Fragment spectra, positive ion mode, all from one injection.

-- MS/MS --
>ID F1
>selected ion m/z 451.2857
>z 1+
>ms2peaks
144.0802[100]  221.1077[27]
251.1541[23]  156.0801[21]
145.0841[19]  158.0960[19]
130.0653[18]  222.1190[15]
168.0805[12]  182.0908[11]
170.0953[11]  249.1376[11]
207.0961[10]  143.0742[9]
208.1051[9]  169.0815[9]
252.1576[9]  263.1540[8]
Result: [M+H]+ of Usambarine (C30H34N4); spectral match. C=CC1CN2CCc3c([nH]c4ccccc34)C2CC1CC1c2[nH]c3ccccc3c2CCN1C. Class: Harmala alkaloids.
Peaks:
- 130.0653 C9H8N+ indolylmethyl (quinolinium)
- 144.0802 C10H10N+
- 156.0801 C11H10N+
- 158.0960 C11H12N+
- 168.0805 C12H10N+
- 170.0953 C12H12N+
- 221.1077 C15H13N2+
- 249.1376 C17H17N2+
- 251.1541 C17H19N2+ from *C1CC2c3[nH]c4ccccc4c3CCN2CC1C=C
- 263.1540 C18H19N2+ (loss of C12H16N2)

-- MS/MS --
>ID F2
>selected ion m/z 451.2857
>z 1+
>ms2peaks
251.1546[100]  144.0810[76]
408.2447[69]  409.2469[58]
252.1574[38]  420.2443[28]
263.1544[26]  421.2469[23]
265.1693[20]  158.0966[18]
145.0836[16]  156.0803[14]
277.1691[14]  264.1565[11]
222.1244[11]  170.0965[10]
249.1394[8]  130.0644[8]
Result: C30H34N4, seen as [M+H]+. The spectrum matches Usambarine, C=CC1CN2CCc3c([nH]c4ccccc34)C2CC1CC1c2[nH]c3ccccc3c2CCN1C (MSI level 2). (Harmala alkaloids).
Peaks:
- 130.0644 C9H8N+ indolylmethyl (quinolinium)
- 144.0810 C10H10N+
- 156.0803 C11H10N+
- 158.0966 C11H12N+
- 170.0965 C12H12N+
- 249.1394 C17H17N2+
- 251.1546 C17H19N2+ from *C1CC2c3[nH]c4ccccc4c3CCN2CC1C=C
- 263.1544 C18H19N2+ (loss of C12H16N2)
- 265.1693 C18H21N2+ from *CC1CC2c3[nH]c4ccccc4c3CCN2CC1C=C
- 277.1691 C19H21N2+ (loss of C11H14N2)
- 408.2447 C28H30N3+ (loss of C2H5N)
- 420.2443 C29H30N3+ (loss of CH5N)

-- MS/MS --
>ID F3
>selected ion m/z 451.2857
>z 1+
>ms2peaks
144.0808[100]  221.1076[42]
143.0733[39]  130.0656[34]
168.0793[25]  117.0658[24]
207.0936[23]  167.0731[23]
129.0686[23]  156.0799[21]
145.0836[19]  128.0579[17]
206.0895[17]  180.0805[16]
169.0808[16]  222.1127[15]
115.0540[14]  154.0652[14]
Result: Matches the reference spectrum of Usambarine. Formula C30H34N4, ion [M+H]+, structure C=CC1CN2CCc3c([nH]c4ccccc34)C2CC1CC1c2[nH]c3ccccc3c2CCN1C. Class: Alkaloids and derivatives / Harmala alkaloids.
Peaks:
- 115.0540 C9H7+
- 129.0686 C10H9+
- 130.0656 C9H8N+ indolylmethyl (quinolinium)
- 144.0808 C10H10N+
- 154.0652 C11H8N+
- 156.0799 C11H10N+
- 168.0793 C12H10N+
- 180.0805 C13H10N+
- 221.1076 C15H13N2+

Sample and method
Sample: run type: standard; extract: methanol; material: pure compound standard: Usambarine; method: LC-ESI-QTOF positive mode, C18, MS/MS 30/50/70 eV
Dataset: MetaboLights MTBLS142 - GNPS Collected tandem mass spectrometry data on monoterpene indole alkaloids from natural product chemistry research
Accession: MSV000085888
